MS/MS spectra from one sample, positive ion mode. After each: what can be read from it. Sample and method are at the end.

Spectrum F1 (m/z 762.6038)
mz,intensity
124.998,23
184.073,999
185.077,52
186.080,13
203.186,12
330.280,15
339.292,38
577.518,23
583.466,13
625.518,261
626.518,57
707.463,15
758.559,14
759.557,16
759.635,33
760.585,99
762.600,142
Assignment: Lipid: PC 34:0 (C42H84NO8P, [M+H]+). Sum composition; the individual chains are not resolved. Elutes at 11.2 min.
Assigned peaks: 184.073 C5H15NO4P+; 762.600 precursor

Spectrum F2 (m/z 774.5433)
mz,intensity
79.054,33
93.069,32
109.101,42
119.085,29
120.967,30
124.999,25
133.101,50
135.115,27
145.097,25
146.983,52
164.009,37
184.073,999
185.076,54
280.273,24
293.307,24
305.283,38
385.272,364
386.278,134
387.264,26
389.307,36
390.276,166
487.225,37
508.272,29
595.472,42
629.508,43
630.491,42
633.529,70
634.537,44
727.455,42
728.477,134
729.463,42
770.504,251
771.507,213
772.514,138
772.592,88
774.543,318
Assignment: Composition C45H77NO7P+; not identified further. Class: Glycerophospholipids. Elutes at 11.2 min.
Assigned peaks: 109.101 C8H13+; 133.101 C10H13+; 184.073 C5H15NO4P+; 390.276 C20H41NO4P+; 728.477 C43H69O7P+•; 774.543 precursor

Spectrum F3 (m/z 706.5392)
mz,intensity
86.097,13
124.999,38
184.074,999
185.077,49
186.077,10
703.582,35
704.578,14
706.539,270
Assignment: [M+H]+ of PC 30:0, C38H76NO8P (rule-based lipid annotation). Elutes at 11.3 min.
Assigned peaks: 184.074 C5H15NO4P+; 706.539 precursor

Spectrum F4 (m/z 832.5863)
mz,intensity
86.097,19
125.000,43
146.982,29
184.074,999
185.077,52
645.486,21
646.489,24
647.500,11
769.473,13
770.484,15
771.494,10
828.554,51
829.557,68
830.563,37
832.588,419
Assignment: Likely formula C48H82NO8P ([M+H]+, ion C48H83NO8P+). Class: Glycerophospholipids. Elutes at 11.4 min.
Assigned peaks: 125.000 C2H6O4P+; 184.074 C5H15NO4P+; 832.588 precursor

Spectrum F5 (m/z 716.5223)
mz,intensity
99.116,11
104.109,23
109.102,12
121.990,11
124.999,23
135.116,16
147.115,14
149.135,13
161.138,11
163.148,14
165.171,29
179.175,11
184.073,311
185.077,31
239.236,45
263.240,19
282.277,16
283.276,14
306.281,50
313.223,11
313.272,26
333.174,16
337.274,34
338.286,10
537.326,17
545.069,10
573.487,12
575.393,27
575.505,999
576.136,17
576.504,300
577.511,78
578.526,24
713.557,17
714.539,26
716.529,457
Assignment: Composition C39H75NO8P+; not identified further. Class: Glycerophospholipids. Elutes at 11.5 min.
Assigned peaks: 184.073 C5H15NO4P+; 239.236 C16H31O+; 575.505 C37H67O4+ loss of C2H8NO4P; 716.529 precursor

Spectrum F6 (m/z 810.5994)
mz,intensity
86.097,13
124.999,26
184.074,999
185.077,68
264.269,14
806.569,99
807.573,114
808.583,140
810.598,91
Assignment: [M+H]+ of PC 38:4, C46H84NO8P (rule-based lipid annotation). Elutes at 11.5 min.
Assigned peaks: 184.074 C5H15NO4P+; 810.598 precursor

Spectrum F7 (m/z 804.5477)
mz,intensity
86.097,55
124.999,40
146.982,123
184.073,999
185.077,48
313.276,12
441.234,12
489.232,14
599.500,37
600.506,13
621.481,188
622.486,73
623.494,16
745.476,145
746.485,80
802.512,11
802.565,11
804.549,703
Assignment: Composition C44H80NNaO8P+; not identified further. Class: Glycerophospholipids. Elutes at 11.5 min.
Assigned peaks: 86.097 C5H12N+; 146.982 C2H5NaO4P+; 745.476 C41H71NaO8P+ loss of C3H9N; 804.549 precursor

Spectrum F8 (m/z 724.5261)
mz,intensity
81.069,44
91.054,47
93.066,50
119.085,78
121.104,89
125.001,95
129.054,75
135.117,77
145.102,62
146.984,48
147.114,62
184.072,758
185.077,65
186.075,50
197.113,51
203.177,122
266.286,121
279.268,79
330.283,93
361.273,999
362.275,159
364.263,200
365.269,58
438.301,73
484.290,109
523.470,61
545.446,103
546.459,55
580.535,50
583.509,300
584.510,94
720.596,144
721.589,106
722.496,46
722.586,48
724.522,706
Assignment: Composition C41H75NO7P+; not identified further. Class: Glycerophospholipids. Elutes at 11.7 min.
Assigned peaks: 91.054 C7H7+; 119.085 C9H11+; 129.054 C6H9O3+; 135.117 C10H15+; 146.984 C4H4O4P+; 184.072 C9H12O4+•; 279.268 C19H35O+; 361.273 C23H37O3+; 364.263 C25H34NO+; 523.470 C33H63O4+; 583.509 C39H67O3+ loss of C2H8NO4P; 724.522 precursor

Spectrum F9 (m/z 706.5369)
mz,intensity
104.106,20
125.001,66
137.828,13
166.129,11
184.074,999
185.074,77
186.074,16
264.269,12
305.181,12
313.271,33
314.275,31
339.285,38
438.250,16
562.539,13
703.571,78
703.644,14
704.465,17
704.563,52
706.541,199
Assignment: Lipid: PC 30:0 (C38H76NO8P, [M+H]+). Only the total of carbons and double bonds is known. Elutes at 11.8 min.
Assigned peaks: 184.074 C5H15NO4P+; 706.541 precursor

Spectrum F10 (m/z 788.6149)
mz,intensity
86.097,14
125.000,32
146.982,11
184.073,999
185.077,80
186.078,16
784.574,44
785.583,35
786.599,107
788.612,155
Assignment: Level 3: PC 36:1 | C44H86NO8P | [M+H]+. Elutes at 11.9 min.
Assigned peaks: 184.073 C5H15NO4P+; 788.612 precursor

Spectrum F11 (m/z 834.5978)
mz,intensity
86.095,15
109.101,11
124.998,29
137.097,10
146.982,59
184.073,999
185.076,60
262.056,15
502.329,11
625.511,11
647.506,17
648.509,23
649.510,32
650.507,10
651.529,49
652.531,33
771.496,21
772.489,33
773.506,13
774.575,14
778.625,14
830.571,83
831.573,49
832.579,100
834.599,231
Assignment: [M+H]+ of PC 40:6, C48H84NO8P. Elutes at 12.1 min.
Assigned peaks: 184.073 C5H15NO4P+; 834.599 precursor

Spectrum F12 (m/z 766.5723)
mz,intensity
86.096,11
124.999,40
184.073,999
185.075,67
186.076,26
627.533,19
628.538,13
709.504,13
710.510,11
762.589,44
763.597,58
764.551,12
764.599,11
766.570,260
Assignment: Lipid: PC O-36:5 (C44H80NO7P, [M+H]+). Sum composition; the individual chains are not resolved. Elutes at 12.3 min.
Assigned peaks: 184.073 C5H15NO4P+; 766.570 precursor

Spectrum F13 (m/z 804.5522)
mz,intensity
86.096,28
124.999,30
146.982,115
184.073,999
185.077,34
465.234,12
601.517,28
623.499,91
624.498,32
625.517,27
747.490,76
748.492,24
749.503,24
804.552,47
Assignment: [M+H]+ of PC 38:7, C46H78NO8P. Elutes at 12.4 min.
Assigned peaks: 184.073 C5H15NO4P+

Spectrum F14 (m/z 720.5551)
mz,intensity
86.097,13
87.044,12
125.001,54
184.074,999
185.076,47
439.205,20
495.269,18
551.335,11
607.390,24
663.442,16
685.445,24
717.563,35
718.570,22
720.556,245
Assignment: PC 31:0, C39H78NO8P, [M+H]+; phosphatidylcholine by its class-specific fragments. Only the total of carbons and double bonds is known. Elutes at 12.5 min.
Assigned peaks: 184.074 C5H15NO4P+; 720.556 precursor

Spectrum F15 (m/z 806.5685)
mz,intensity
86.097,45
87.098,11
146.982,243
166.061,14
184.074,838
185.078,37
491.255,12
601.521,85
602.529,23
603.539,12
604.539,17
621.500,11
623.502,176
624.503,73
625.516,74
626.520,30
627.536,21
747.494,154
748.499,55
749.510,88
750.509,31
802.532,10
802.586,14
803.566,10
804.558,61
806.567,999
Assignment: Likely formula C46H80NO8P ([M+H]+, ion C46H81NO8P+). Class: Glycerophospholipids. Elutes at 12.8 min.
Assigned peaks: 86.097 C5H12N+; 184.074 C5H15NO4P+; 601.521 C39H69O4+; 747.494 C43H72O8P+ loss of C3H9N; 749.510 C43H74O8P+ loss of C3H7N; 806.567 precursor

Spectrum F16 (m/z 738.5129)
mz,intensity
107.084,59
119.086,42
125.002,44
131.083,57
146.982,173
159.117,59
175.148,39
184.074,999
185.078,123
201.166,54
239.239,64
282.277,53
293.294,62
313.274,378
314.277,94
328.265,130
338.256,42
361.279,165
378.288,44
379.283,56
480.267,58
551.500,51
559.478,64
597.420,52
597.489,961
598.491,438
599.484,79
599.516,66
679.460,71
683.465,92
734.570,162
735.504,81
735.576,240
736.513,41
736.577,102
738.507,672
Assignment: Composition C41H73NO8P+; not identified further. Class: Glycerophospholipids. Elutes at 12.8 min.
Assigned peaks: 119.086 C9H11+; 159.117 C12H15+; 184.074 C5H15NO4P+; 282.277 C18H36NO+; 313.274 C19H37O3+; 328.265 C22H34NO+; 379.283 C23H39O4+; 551.500 C35H67O4+ loss of C6H6NO4P; 597.489 C39H65O4+ loss of C2H8NO4P; 683.465 C38H68O8P+ loss of C3H5N; 738.507 precursor

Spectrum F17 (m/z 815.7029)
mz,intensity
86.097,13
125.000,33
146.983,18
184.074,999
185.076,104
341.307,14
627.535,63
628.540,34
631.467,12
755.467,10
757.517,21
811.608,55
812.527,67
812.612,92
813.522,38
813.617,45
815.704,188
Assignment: sphingomyelin; SM 42:1;O2; C47H95N2O6P; [M+H]+. Sum composition; the individual chains are not resolved. Elutes at 13.0 min.
Assigned peaks: 184.074 C5H15NO4P+; 815.704 precursor

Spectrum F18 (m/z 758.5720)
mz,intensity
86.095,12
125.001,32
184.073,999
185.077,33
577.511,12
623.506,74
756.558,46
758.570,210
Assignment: Level 3: PC 34:2 | C42H80NO8P | [M+H]+. Elutes at 13.1 min.
Assigned peaks: 184.073 C5H15NO4P+; 623.506 C41H67O4+ loss of CH14NO4P; 758.570 precursor

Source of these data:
MS platform: maXis
Run details: run type: pooled QC
Project: CalTech murine model autism study
Repository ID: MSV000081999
